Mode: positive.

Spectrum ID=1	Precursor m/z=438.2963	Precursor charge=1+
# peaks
82.065: 74 [C5H8N+]
110.060: 559 [C6H8NO+]
114.091: 999 [C6H12NO+]
180.138: 886 [C11H18NO+]
197.165: 169 [C11H21N2O+]
210.149: 175 [C12H20NO2+]
242.139: 115 [C12H20NO4+]
307.202: 450 [C17H27N2O3+]
337.212: 63 [C18H29N2O4+]
339.159: 74
355.223: 56 [C18H31N2O5+]
357.170: 87
385.164: 89
403.136: 58
403.176: 151
420.287: 59 [C23H38N3O4+]
421.195: 80
438.296: 518 [C23H40N3O5+ (precursor)]
END
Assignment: Ion formula C23H40N3O5+; adduct and structure open. tR 5.8 min.

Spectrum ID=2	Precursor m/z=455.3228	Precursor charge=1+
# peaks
100.112: 191 [C6H14N+]
111.044: 97 [C6H7O2+]
114.055: 243 [C5H8NO2+]
114.091: 550 [C6H12NO+]
115.095: 174
128.071: 183 [C6H10NO2+]
170.154: 92 [C10H20NO+]
182.154: 235 [C11H20NO+]
196.133: 265 [C11H18NO2+]
197.137: 214
198.149: 178 [C11H20NO2+]
209.165: 97 [C12H21N2O+]
210.149: 999 [C12H20NO2+]
227.176: 182 [C12H23N2O2+]
324.200: 229
337.212: 280 [C18H29N2O4+]
354.239: 270 [C18H32N3O4+]
371.266: 136 [C18H35N4O4+]
END
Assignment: Ion C23H43N4O5+, likely [M+H]+ of C23H42N4O5; structure open. tR 5.8 min.

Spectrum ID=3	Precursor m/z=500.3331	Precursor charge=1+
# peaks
96.081: 176 [C6H10N+]
100.112: 188 [C6H14N+]
111.044: 80 [C6H7O2+]
114.091: 564 [C6H12NO+]
128.071: 114 [C6H10NO2+]
129.091: 223 [C7H13O2+]
182.154: 259 [C11H20NO+]
206.118: 159 [C12H16NO2+]
209.165: 88 [C12H21N2O+]
210.149: 999 [C12H20NO2+]
224.128: 231 [C12H18NO3+]
228.159: 235 [C12H22NO3+]
245.186: 104 [C12H25N2O3+]
256.154: 232 [C13H22NO4+]
337.212: 239 [C18H29N2O4+]
355.222: 89 [C18H31N2O5+]
482.323: 250 [C25H44N3O6+]
500.333: 435 [C25H46N3O7+ (precursor)]
END
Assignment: Ion C25H46N3O7+, likely [M+H]+ of C25H45N3O7; structure open. tR 5.8 min.

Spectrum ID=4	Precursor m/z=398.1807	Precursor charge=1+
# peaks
229.122: 194 [C15H17O2+]
243.138: 218 [C16H19O2+]
271.133: 299 [C17H19O3+]
289.144: 297 [C17H21O4+]
299.128: 360 [C18H19O4+]
299.164: 335
303.123: 193 [C17H19O5+]
303.159: 189 [C18H23O4+]
317.138: 666 [C18H21O5+]
317.175: 402
327.160: 215
335.149: 542 [C18H23O6+]
345.133: 521 [C19H21O6+]
345.170: 540
363.144: 999 [C19H23O7+]
363.181: 586
381.154: 665 [C19H25O8+]
381.193: 245
END
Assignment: Ion C19H28NO8+, likely [M+NH4]+ of C19H24O8; structure open. tR 5.8 min.

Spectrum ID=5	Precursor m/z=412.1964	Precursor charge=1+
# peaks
114.091: 221
210.149: 240 [C12H20NO2+]
243.138: 154 [C16H19O2+]
271.133: 150 [C17H19O3+]
285.149: 262 [C18H21O3+]
289.144: 149 [C17H21O4+]
303.159: 223 [C18H23O4+]
313.144: 355 [C19H21O4+]
317.139: 197 [C18H21O5+]
331.154: 581 [C19H23O5+]
341.138: 201 [C20H21O5+]
349.165: 360 [C19H25O6+]
359.149: 570 [C20H23O6+]
359.187: 209
377.121: 152
377.160: 999 [C20H25O7+]
377.198: 152
395.170: 557 [C20H27O8+]
END
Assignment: Ion formula C20H30NO8+; adduct and structure open. tR 5.8 min.

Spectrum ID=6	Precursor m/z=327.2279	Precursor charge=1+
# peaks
85.065: 41 [C5H9O+]
88.112: 97 [C5H14N+]
95.049: 52 [C6H7O+]
111.044: 41 [C6H7O2+]
112.076: 186 [C6H10NO+]
113.060: 31
128.071: 40
130.086: 43 [C6H12NO2+]
140.071: 43 [C7H10NO2+]
170.154: 562 [C10H20NO+]
194.118: 53 [C11H16NO2+]
198.149: 999 [C11H20NO2+]
204.102: 32
212.128: 49 [C11H18NO3+]
222.113: 110
240.123: 438 [C12H18NO4+]
309.217: 29
327.228: 353 [C17H31N2O4+ (precursor)]
END
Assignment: Ion formula C17H31N2O4+; adduct and structure open. tR 5.8 min.

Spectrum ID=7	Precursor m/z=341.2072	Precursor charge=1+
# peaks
83.049: 41 [C5H7O+]
83.086: 269 [C6H11+]
98.096: 137 [C6H12N+]
100.039: 812 [C4H6NO2+]
111.044: 100 [C6H7O2+]
115.075: 39
128.071: 31
129.055: 43 [C6H9O3+]
182.118: 999 [C10H16NO2+]
199.144: 355 [C10H19N2O2+]
208.133: 29
226.144: 30
265.191: 37
281.186: 324 [C15H25N2O3+]
296.051: 58
309.181: 943 [C16H25N2O4+]
324.046: 65
341.208: 189 [C17H29N2O5+ (precursor)]
END
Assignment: Ion formula C17H29N2O5+; adduct and structure open. tR 5.8 min.

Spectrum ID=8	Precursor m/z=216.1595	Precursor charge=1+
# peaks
85.065: 47 [C5H9O+]
88.112: 118 [C5H14N+]
152.143: 31
170.154: 999 [C10H20NO+]
180.138: 21
198.149: 842 [C11H20NO2+]
END
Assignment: Ion formula C11H22NO3+; adduct and structure open. Likely class: Fatty Acyls. tR 5.8 min.

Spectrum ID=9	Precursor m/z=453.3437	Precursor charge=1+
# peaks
83.086: 114 [C6H11+]
100.112: 727 [C6H14N+]
111.044: 156 [C6H7O2+]
128.071: 182 [C6H10NO2+]
182.154: 476 [C11H20NO+]
209.165: 397 [C12H21N2O+]
210.149: 999 [C12H20NO2+]
213.178: 110
226.191: 130 [C12H24N3O+]
227.175: 246 [C12H23N2O2+]
276.728: 160
326.280: 109 [C18H36N3O2+]
336.228: 91 [C18H30N3O3+]
337.212: 92 [C18H29N2O4+]
343.307: 233 [C18H39N4O2+]
389.812: 261
444.339: 189
453.344: 427 [C24H45N4O4+ (precursor)]
END
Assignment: Ion formula C24H45N4O4+; adduct and structure open. Likely class: Lactams. tR 5.8 min.

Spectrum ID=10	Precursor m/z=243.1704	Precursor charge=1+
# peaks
85.065: 50 [C5H9O+]
88.112: 120 [C5H14N+]
128.070: 29
152.143: 27
170.154: 853 [C10H20NO+]
180.138: 20
198.149: 999 [C11H20NO2+]
END
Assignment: Ion C12H23N2O3+, likely [M+H]+ of C12H22N2O3; structure open. tR 5.9 min.

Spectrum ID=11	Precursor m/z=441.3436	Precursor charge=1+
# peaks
100.112: 223 [C6H14N+]
128.071: 138 [C6H10NO2+]
170.154: 447 [C10H20NO+]
182.154: 224 [C11H20NO+]
198.149: 964 [C11H20NO2+]
209.165: 199 [C12H21N2O+]
210.149: 999 [C12H20NO2+]
227.175: 162 [C12H23N2O2+]
228.159: 125 [C12H22NO3+]
244.202: 281 [C12H26N3O2+]
297.254: 217 [C17H33N2O2+]
314.280: 201 [C17H36N3O2+]
336.228: 113
337.212: 220
354.239: 145 [C18H32N3O4+]
423.333: 104 [C23H43N4O3+]
424.317: 378 [C23H42N3O4+]
441.343: 619 [C23H45N4O4+ (precursor)]
END
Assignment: Ion formula C23H45N4O4+; adduct and structure open. tR 5.9 min.

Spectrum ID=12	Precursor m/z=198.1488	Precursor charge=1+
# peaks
83.049: 24
85.065: 51 [C5H9O+]
88.112: 107 [C5H14N+]
100.076: 27
124.084: 48
135.117: 48 [C10H15+]
148.084: 33
152.143: 56 [C10H18N+]
166.095: 44
170.154: 999 [C10H20NO+]
180.138: 69 [C11H18NO+]
198.149: 266 [C11H20NO2+ (precursor)]
END
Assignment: Ion formula C11H20NO2+; adduct and structure open. May be an in-source fragment. tR 5.9 min.

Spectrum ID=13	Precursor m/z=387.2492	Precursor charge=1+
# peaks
86.060: 63 [C4H8NO+]
100.112: 320 [C6H14N+]
101.060: 111 [C5H9O2+]
111.044: 86 [C6H7O2+]
114.055: 362 [C5H8NO2+]
126.055: 62 [C6H8NO2+]
129.055: 121 [C6H9O3+]
168.138: 83 [C10H18NO+]
182.154: 179 [C11H20NO+]
196.133: 999 [C11H18NO2+]
210.149: 480 [C12H20NO2+]
213.160: 108 [C11H21N2O2+]
228.160: 205 [C12H22NO3+]
242.175: 68 [C13H24NO3+]
245.186: 69 [C12H25N2O3+]
323.197: 482 [C17H27N2O4+]
355.223: 338 [C18H31N2O5+]
387.249: 147 [C19H35N2O6+ (precursor)]
END
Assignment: Ion C19H35N2O6+, likely [M+H]+ of C19H34N2O6; structure open. tR 5.9 min.

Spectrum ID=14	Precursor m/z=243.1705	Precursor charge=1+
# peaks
85.065: 52 [C5H9O+]
88.112: 109 [C5H14N+]
111.044: 23
111.080: 22
114.091: 43 [C6H12NO+]
115.095: 34
123.080: 27
128.071: 25
152.143: 22
170.154: 802 [C10H20NO+]
198.149: 999 [C11H20NO2+]
207.138: 31
225.148: 34
226.144: 20
END
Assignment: Ion C12H23N2O3+, likely [M+H]+ of C12H22N2O3; structure open. tR 6.0 min.

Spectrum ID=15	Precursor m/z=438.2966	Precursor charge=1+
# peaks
84.081: 96 [C5H10N+]
100.112: 117 [C6H14N+]
111.044: 80 [C6H7O2+]
128.071: 139 [C6H10NO2+]
182.154: 239 [C11H20NO+]
196.133: 114 [C11H18NO2+]
198.149: 106 [C11H20NO2+]
210.149: 999 [C12H20NO2+]
226.144: 87 [C12H20NO3+]
228.160: 251 [C12H22NO3+]
323.197: 108 [C17H27N2O4+]
337.212: 369 [C18H29N2O4+]
339.159: 84
355.223: 427 [C18H31N2O5+]
357.169: 114
385.164: 130
403.176: 203
421.191: 121
END
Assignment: Ion formula C23H40N3O5+; adduct and structure open. tR 6.0 min.

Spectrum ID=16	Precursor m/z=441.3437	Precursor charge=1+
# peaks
100.112: 247 [C6H14N+]
128.071: 170 [C6H10NO2+]
170.154: 486 [C10H20NO+]
182.154: 229 [C11H20NO+]
198.149: 991 [C11H20NO2+]
209.165: 222 [C12H21N2O+]
210.149: 999 [C12H20NO2+]
227.176: 162 [C12H23N2O2+]
228.160: 132 [C12H22NO3+]
244.202: 292 [C12H26N3O2+]
297.254: 211 [C17H33N2O2+]
314.280: 211 [C17H36N3O2+]
336.228: 118
337.212: 234
354.239: 166 [C18H32N3O4+]
423.333: 112 [C23H43N4O3+]
424.317: 404 [C23H42N3O4+]
441.344: 624 [C23H45N4O4+ (precursor)]
END
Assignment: Ion C23H45N4O4+, likely [M+H]+ of C23H44N4O4; structure open. tR 6.0 min.

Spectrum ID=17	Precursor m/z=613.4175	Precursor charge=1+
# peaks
100.112: 192 [C6H14N+]
111.044: 74 [C6H7O2+]
128.071: 115 [C6H10NO2+]
140.071: 55 [C7H10NO2+]
182.154: 236 [C11H20NO+]
209.165: 129 [C12H21N2O+]
210.149: 999 [C12H20NO2+]
227.175: 63 [C12H23N2O2+]
228.159: 170 [C12H22NO3+]
242.175: 98 [C13H24NO3+]
245.186: 45 [C12H25N2O3+]
259.202: 71 [C13H27N2O3+]
336.228: 73 [C18H30N3O3+]
337.212: 201 [C18H29N2O4+]
355.223: 68 [C18H31N2O5+]
369.238: 105 [C19H33N2O5+]
595.407: 160 [C31H55N4O7+]
613.417: 353 [C31H57N4O8+ (precursor)]
END
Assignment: Ion C31H57N4O8+, likely [M+H]+ of C31H56N4O8; structure open. tR 6.0 min.

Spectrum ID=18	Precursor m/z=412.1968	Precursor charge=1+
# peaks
170.154: 175 [C10H20NO+]
198.113: 299 [C10H16NO3+]
198.149: 703 [C11H20NO2+]
215.176: 204
271.133: 196 [C17H19O3+]
285.149: 282 [C18H21O3+]
303.159: 218 [C18H23O4+]
313.144: 345 [C19H21O4+]
317.139: 215 [C18H21O5+]
331.154: 581 [C19H23O5+]
335.149: 170 [C18H23O6+]
341.138: 205 [C20H21O5+]
349.165: 410 [C19H25O6+]
359.149: 579 [C20H23O6+]
359.187: 216
377.160: 999 [C20H25O7+]
377.198: 195
395.170: 562 [C20H27O8+]
END
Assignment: Ion formula C20H30NO8+; adduct and structure open. tR 6.0 min.

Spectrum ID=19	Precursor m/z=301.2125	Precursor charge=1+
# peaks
85.065: 57 [C5H9O+]
87.044: 39
88.112: 84 [C5H14N+]
104.071: 40 [C4H10NO2+]
110.060: 90 [C6H8NO+]
111.044: 37
128.071: 40
136.076: 28
164.071: 44 [C9H10NO2+]
170.154: 619 [C10H20NO+]
181.098: 36
182.081: 501
186.113: 30
198.149: 999 [C11H20NO2+]
214.108: 161 [C10H16NO4+]
269.186: 69 [C14H25N2O3+]
283.201: 37
301.213: 175 [C15H29N2O4+ (precursor)]
END
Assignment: Ion C15H29N2O4+, likely [M+H]+ of C15H28N2O4; structure open. Likely class: Carboxylic acids and derivatives. tR 6.0 min.

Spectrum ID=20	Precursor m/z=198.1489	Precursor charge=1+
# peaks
82.065: 21
83.049: 21
85.065: 47 [C5H9O+]
88.112: 108 [C5H14N+]
110.060: 22
152.143: 51 [C10H18N+]
170.154: 999 [C10H20NO+]
180.139: 60 [C11H18NO+]
198.149: 319 [C11H20NO2+ (precursor)]
END
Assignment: Ion formula C11H20NO2+; adduct and structure open. May be an in-source fragment. tR 6.1 min.

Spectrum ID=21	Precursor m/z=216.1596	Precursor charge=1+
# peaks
83.049: 20
85.065: 57 [C5H9O+]
88.112: 41 [C5H14N+]
111.044: 69 [C6H7O2+]
115.075: 41 [C6H11O2+]
129.055: 41 [C6H9O3+]
138.128: 22
143.070: 23
156.138: 896 [C9H18NO+]
166.123: 24
170.154: 349 [C10H20NO+]
181.122: 27
184.133: 999 [C10H18NO2+]
198.149: 287 [C11H20NO2+]
216.159: 29 [C11H22NO3+ (precursor)]
END
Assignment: Ion C11H22NO3+, likely [M+H]+ of C11H21NO3; structure open. Likely class: Fatty Acyls. tR 6.1 min.

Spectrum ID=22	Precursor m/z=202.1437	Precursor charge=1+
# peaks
87.044: 40 [C4H7O2+]
88.112: 57 [C5H14N+]
100.039: 301 [C4H6NO2+]
115.039: 266 [C5H7O3+]
170.117: 999 [C9H16NO2+]
END
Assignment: Ion formula C10H20NO3+; adduct and structure open. Likely class: Fatty Acyls. tR 6.1 min.

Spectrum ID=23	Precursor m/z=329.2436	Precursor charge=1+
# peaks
85.065: 33
88.112: 105 [C5H14N+]
96.081: 32
111.044: 20
114.091: 999 [C6H12NO+]
132.102: 26
170.154: 521 [C10H20NO+]
197.165: 47 [C11H21N2O+]
198.149: 968 [C11H20NO2+]
214.144: 46 [C11H20NO3+]
224.128: 33
242.139: 101 [C12H20NO4+]
311.233: 26
329.244: 317 [C17H33N2O4+ (precursor)]
END
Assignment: Ion formula C17H33N2O4+; adduct and structure open. Likely class: Fatty Acyls. tR 6.2 min.

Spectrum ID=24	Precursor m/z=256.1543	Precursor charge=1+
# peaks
96.081: 455 [C6H10N+]
97.065: 38
111.044: 92 [C6H7O2+]
114.091: 999 [C6H12NO+]
115.075: 28
129.091: 183 [C7H13O2+]
167.086: 90 [C13H11+]
178.122: 125 [C11H16NO+]
180.138: 55 [C11H18NO+]
193.122: 36
196.133: 64 [C11H18NO2+]
206.118: 275 [C12H16NO2+]
221.118: 51 [C13H17O3+]
221.153: 34
224.128: 412 [C12H18NO3+]
228.160: 261 [C12H22NO3+]
239.128: 74 [C13H19O4+]
256.153: 124 [C13H22NO4+ (precursor)]
END
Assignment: Ion formula C13H22NO4+; adduct and structure open. Likely class: Fatty Acyls. tR 6.2 min.

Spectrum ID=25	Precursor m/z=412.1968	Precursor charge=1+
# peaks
114.091: 267
180.138: 226 [C11H18NO+]
198.149: 307 [C11H20NO2+]
271.133: 179 [C17H19O3+]
285.149: 266 [C18H21O3+]
303.159: 240 [C18H23O4+]
313.143: 325 [C19H21O4+]
313.180: 174
317.138: 234 [C18H21O5+]
331.154: 602 [C19H23O5+]
331.191: 180
335.149: 172 [C18H23O6+]
349.165: 444 [C19H25O6+]
359.149: 510 [C20H23O6+]
359.186: 295
377.160: 999 [C20H25O7+]
377.198: 268
395.170: 623 [C20H27O8+]
END
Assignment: Ion formula C20H30NO8+; adduct and structure open. tR 6.3 min.

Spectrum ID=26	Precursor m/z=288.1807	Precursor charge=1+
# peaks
89.060: 26
96.081: 298 [C6H10N+]
97.065: 26
111.044: 102 [C6H7O2+]
114.091: 999 [C6H12NO+]
115.075: 50 [C6H11O2+]
121.065: 59 [C8H9O+]
129.091: 207 [C7H13O2+]
143.070: 41 [C7H11O3+]
146.118: 121 [C7H16NO2+]
165.091: 25
178.123: 73 [C11H16NO+]
180.138: 42 [C11H18NO+]
206.118: 247 [C12H16NO2+]
224.128: 410 [C12H18NO3+]
228.160: 187 [C12H22NO3+]
256.154: 391 [C13H22NO4+]
288.181: 126 [C14H26NO5+ (precursor)]
END
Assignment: Ion formula C14H26NO5+; adduct and structure open. Likely class: Fatty Acyls. tR 6.3 min.

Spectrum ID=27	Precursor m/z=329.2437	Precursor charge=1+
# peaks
85.065: 39
88.112: 100 [C5H14N+]
96.081: 28
111.044: 23
114.091: 999 [C6H12NO+]
115.075: 23
132.102: 26
170.154: 516 [C10H20NO+]
197.165: 44 [C11H21N2O+]
198.149: 997 [C11H20NO2+]
214.144: 44 [C11H20NO3+]
224.128: 31
242.139: 92 [C12H20NO4+]
311.233: 21
329.244: 293 [C17H33N2O4+ (precursor)]
END
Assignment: Ion C17H33N2O4+, likely [M+H]+ of C17H32N2O4; structure open. Likely class: Fatty Acyls. tR 6.3 min.
Ranked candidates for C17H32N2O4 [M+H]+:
  0.21 CCCCCNC(=O)CCCCC(=O)NCCCCCC(=O)O (in silico)
  0.79 none of these

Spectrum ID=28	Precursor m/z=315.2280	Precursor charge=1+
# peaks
85.065: 44 [C5H9O+]
86.060: 366 [C4H8NO+]
88.112: 105 [C5H14N+]
101.060: 184 [C5H9O2+]
111.044: 21
118.086: 32
150.091: 222 [C9H12NO+]
152.107: 69 [C9H14NO+]
152.143: 21
170.154: 635 [C10H20NO+]
178.086: 425
196.097: 109
198.149: 999 [C11H20NO2+]
200.128: 40 [C10H18NO3+]
228.123: 246 [C11H18NO4+]
315.228: 237 [C16H31N2O4+ (precursor)]
END
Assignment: Ion C16H31N2O4+, likely [M+H]+ of C16H30N2O4; structure open. Likely class: Carboxylic acids and derivatives. tR 6.3 min.

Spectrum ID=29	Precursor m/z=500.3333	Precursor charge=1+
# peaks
96.081: 322 [C6H10N+]
100.112: 220 [C6H14N+]
114.055: 316 [C5H8NO2+]
114.091: 639 [C6H12NO+]
129.091: 371 [C7H13O2+]
168.138: 124 [C10H18NO+]
196.133: 999 [C11H18NO2+]
206.118: 277 [C12H16NO2+]
210.149: 417 [C12H20NO2+]
214.144: 137 [C11H20NO3+]
224.128: 420 [C12H18NO3+]
228.160: 399 [C12H22NO3+]
245.186: 214 [C12H25N2O3+]
256.155: 452 [C13H22NO4+]
323.197: 414 [C17H27N2O4+]
355.223: 243 [C18H31N2O5+]
468.307: 325 [C24H42N3O6+]
500.334: 696 [C25H46N3O7+ (precursor)]
END
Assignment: Ion C25H46N3O7+, likely [M+H]+ of C25H45N3O7; structure open. tR 6.3 min.

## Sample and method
Source given for the study: environmental samples
Instrument: Q Exactive
Study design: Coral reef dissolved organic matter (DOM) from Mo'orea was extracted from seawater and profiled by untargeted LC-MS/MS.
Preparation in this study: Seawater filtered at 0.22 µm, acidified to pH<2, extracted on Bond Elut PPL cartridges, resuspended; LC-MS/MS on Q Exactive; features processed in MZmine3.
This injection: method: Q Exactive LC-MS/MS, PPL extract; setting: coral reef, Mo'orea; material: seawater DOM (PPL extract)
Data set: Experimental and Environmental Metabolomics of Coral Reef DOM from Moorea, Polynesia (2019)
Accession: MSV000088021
